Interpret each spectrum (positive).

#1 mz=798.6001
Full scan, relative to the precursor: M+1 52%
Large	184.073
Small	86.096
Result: Ion formula probably C45H85NO8P+. It comes off at 12.7 min. Collision energy 30.
Annotated peaks: 184.073 C5H15NO4P+

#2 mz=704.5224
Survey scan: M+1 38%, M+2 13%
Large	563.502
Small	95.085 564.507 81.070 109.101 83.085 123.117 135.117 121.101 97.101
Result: PE 33:1, C38H74NO8P, [M+H]+; phosphatidylethanolamine by its class-specific fragments. Sum composition; the individual chains are not resolved. It comes off at 12.7 min. Collision energy 30.
Annotated peaks: 81.070 C6H9+; 83.085 C6H11+; 95.085 C7H11+; 109.101 C8H13+; 123.117 C9H15+; 563.502 C36H67O4+

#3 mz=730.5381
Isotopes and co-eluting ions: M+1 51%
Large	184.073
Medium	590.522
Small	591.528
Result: PC 32:2, C40H76NO8P, [M+H]+; phosphatidylcholine by its class-specific fragments. It comes off at 12.7 min. Collision energy 30.
Annotated peaks: 184.073 C5H15NO4P+

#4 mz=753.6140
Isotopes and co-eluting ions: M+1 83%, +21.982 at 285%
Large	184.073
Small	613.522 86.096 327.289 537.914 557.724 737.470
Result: No annotation. It comes off at 12.7 min. Collision energy 30.

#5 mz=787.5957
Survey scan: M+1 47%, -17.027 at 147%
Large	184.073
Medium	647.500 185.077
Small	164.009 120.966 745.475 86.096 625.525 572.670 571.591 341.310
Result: The ion is C43H84N2O8P+. This ion alone may not settle the call. It comes off at 12.7 min. Collision energy 30.
Annotated peaks: 86.096 C5H12N+; 184.073 C5H15NO4P+; 625.525 C33H74N2O6P+; 647.500 C36H72O7P+

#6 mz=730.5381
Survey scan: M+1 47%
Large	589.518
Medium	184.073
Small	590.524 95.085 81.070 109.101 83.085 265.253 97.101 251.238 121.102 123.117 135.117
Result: The ion is C40H77NO8P+. It comes off at 12.7 min. Collision energy 30.
Annotated peaks: 81.070 C6H9+; 83.085 C6H11+; 95.085 C7H11+; 97.101 C7H13+; 109.101 C8H13+; 121.102 C9H13+; 184.073 C5H15NO4P+; 589.518 C38H69O4+

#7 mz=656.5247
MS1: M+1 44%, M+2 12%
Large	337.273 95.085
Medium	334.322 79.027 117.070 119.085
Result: The ion is C41H70NO5+. It comes off at 12.7 min. Collision energy 30.
Annotated peaks: 95.085 C7H11+; 117.070 C9H9+; 119.085 C9H11+; 337.273 C21H37O3+

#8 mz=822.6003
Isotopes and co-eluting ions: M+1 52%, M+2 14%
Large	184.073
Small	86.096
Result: Ion formula probably C47H85NO8P+. It comes off at 12.7 min. Collision energy 30.
Annotated peaks: 184.073 C5H15NO4P+

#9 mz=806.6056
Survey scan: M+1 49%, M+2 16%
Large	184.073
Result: The ion is C47H85NO7P+. Likely class: Glycerophospholipids. It comes off at 12.7 min. Collision energy 30.
Annotated peaks: 184.073 C5H15NO4P+

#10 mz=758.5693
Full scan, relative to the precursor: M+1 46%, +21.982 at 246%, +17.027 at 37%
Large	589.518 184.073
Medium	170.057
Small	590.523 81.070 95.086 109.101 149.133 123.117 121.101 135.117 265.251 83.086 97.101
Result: Lipid: PC 34:2 (C42H80NO8P, [M+H]+). Only the total of carbons and double bonds is known. It comes off at 12.7 min. Collision energy 30.
Annotated peaks: 81.070 C6H9+; 83.086 C6H11+; 95.086 C7H11+; 97.101 C7H13+; 109.101 C8H13+; 121.101 C9H13+; 123.117 C9H15+; 135.117 C10H15+; 170.057 C4H13NO4P+; 184.073 C5H15NO4P+; 265.251 C18H33O+; 589.518 C38H69O4+

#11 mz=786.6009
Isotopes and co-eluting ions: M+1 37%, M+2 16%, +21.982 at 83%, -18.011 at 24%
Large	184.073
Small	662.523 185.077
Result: The ion is C44H85NO8P+. It comes off at 12.7 min. Collision energy 30.
Annotated peaks: 184.073 C5H15NO4P+

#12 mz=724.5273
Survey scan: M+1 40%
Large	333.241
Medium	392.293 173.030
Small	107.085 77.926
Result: The ion is C41H75NO7P+. Likely class: Glycerophospholipids. It comes off at 12.7 min. Collision energy 30.
Annotated peaks: 107.085 C8H11+; 333.241 C21H33O3+; 392.293 C27H38NO+

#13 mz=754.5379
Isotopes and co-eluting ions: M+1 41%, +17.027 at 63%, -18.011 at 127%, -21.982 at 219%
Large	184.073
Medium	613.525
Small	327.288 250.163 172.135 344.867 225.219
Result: The ion is C42H77NO8P+. Likely class: Glycerophospholipids. It comes off at 12.7 min. Collision energy 30.
Annotated peaks: 184.073 C5H15NO4P+; 327.288 C20H39O3+

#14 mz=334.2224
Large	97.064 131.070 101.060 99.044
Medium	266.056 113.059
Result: The ion is C16H32NO6+. It comes off at 12.7 min. Collision energy 30.
Annotated peaks: 97.064 C6H9O+; 99.044 C5H7O2+; 101.060 C5H9O2+; 113.059 C6H9O2+; 131.070 C6H11O3+

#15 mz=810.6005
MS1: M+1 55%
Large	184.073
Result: [M+H]+ of PC 38:4, C46H84NO8P. It comes off at 12.7 min. Collision energy 30.
Annotated peaks: 184.073 C5H15NO4P+

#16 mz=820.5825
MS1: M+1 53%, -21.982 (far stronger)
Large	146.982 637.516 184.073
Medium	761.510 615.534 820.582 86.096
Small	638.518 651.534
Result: Ion formula probably C45H84NNaO8P+. It comes off at 12.7 min. Collision energy 30.
Annotated peaks: 86.096 C5H12N+; 146.982 C2H5NaO4P+; 615.534 C40H71O4+; 761.510 C42H75NaO8P+ (C3H9N lost); 820.582 C45H84NNaO8P+ precursor

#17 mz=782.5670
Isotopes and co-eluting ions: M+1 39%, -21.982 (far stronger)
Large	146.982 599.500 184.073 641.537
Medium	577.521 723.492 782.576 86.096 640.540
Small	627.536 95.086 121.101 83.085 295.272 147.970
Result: [M+Na]+ of PC 34:1, C42H82NO8P. It comes off at 12.7 min. Collision energy 30.
Annotated peaks: 83.085 C6H11+; 86.096 C5H12N+; 95.086 C7H11+; 121.101 C9H13+; 146.982 C2H5NaO4P+; 577.521 C40H67NO+•; 723.492 C39H73NaO8P+ (C3H9N lost)

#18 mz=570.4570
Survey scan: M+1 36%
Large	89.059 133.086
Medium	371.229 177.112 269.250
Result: Likely formula C29H60O9 ([M+NH4]+, ion C29H64NO9+). It comes off at 12.8 min. Collision energy 30.
Chance of each structure for C29H60O9 [M+NH4]+: CCCCCCCCCCCC(C)OCCOCCOCCOCCOCCOCCOCCOCCO 0.26; CCCCCCCCCCCCCOCCOCCOCCOCCOCCOCCOCCOCCO 0.14; CCCCCCCCCCC(CC)OCCOCCOCCOCCOCCOCCOCCOCCO (in silico) 0.04; CCCCCCC(CCCCCC)OCCOCCOCCOCCOCCOCCOCCOCCO (in silico) 0.03; other 0.53
Annotated peaks: 89.059 C4H9O2+; 133.086 C6H13O3+; 177.112 C8H17O4+

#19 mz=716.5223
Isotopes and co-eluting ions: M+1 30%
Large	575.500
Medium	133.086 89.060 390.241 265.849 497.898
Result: Lipid: PE 34:2 (C39H74NO8P, [M+H]+). Only the total of carbons and double bonds is known. It comes off at 12.8 min. Collision energy 30.
Annotated peaks: 390.241 C26H32NO2+

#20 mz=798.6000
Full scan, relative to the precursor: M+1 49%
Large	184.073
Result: Ion formula probably C45H85NO8P+. It comes off at 12.8 min. Collision energy 30.
Annotated peaks: 184.073 C5H15NO4P+

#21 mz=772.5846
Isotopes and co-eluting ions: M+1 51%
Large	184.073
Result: Likely formula C43H82NO8P ([M+H]+, ion C43H83NO8P+). Likely class: Glycerophospholipids. It comes off at 12.8 min. Collision energy 30.
Annotated peaks: 184.073 C5H15NO4P+

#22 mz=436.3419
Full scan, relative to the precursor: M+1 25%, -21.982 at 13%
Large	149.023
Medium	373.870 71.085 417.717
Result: The ion is C26H46NO4+. It comes off at 12.8 min. Collision energy 30.
Chance of each structure for C26H42O4 [M+NH4]+: Dinonyl phthalate, CCCCCCCCCOC(=O)c1ccccc1C(=O)OCCCCCCCCC 0.15; bis(2-ethylheptyl) benzene-1,2-dicarboxylate, CCCCCC(CC)COC(=O)c1ccccc1C(=O)OCC(CC)CCCCC 0.04; Octyl decyl phthalate, CCCCCCCCCCOC(=O)c1ccccc1C(=O)OCCCCCCCC 0.03; other 0.78
Annotated peaks: 71.085 C5H11+; 149.023 C8H5O3+

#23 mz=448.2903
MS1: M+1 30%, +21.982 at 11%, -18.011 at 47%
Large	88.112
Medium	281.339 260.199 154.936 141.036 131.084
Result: Not annotated. It comes off at 12.8 min. Collision energy 30.

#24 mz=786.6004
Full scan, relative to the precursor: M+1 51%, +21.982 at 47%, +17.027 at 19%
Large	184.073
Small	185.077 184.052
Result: PC 36:2, C44H84NO8P, [M+H]+; phosphatidylcholine by its class-specific fragments. It comes off at 12.8 min. Collision energy 30.
Annotated peaks: 184.073 C5H15NO4P+

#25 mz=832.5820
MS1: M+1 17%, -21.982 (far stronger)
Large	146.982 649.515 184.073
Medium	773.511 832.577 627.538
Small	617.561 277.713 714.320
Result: Likely formula C46H84NO8P ([M+Na]+, ion C46H84NNaO8P+). It comes off at 12.8 min. Collision energy 30.
Annotated peaks: 146.982 C2H5NaO4P+; 627.538 C44H69NO+•; 832.577 C46H84NNaO8P+ precursor

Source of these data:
Species: Caenorhabditis elegans
Acquired on: Thermo Orbitrap ID-X Tribrid
Sample: material: whole worms (day 1 adults); method: positive mode lipidomics, C18; medium: NGM plates with OP50, 51 mM NaCl; time: day 1 adult; genotype: wild type; chromatography: Reversed phase; Thermo Accucore Vanquish C18+ UHPLC (100 x 2.1mm, 1.5um)
Study: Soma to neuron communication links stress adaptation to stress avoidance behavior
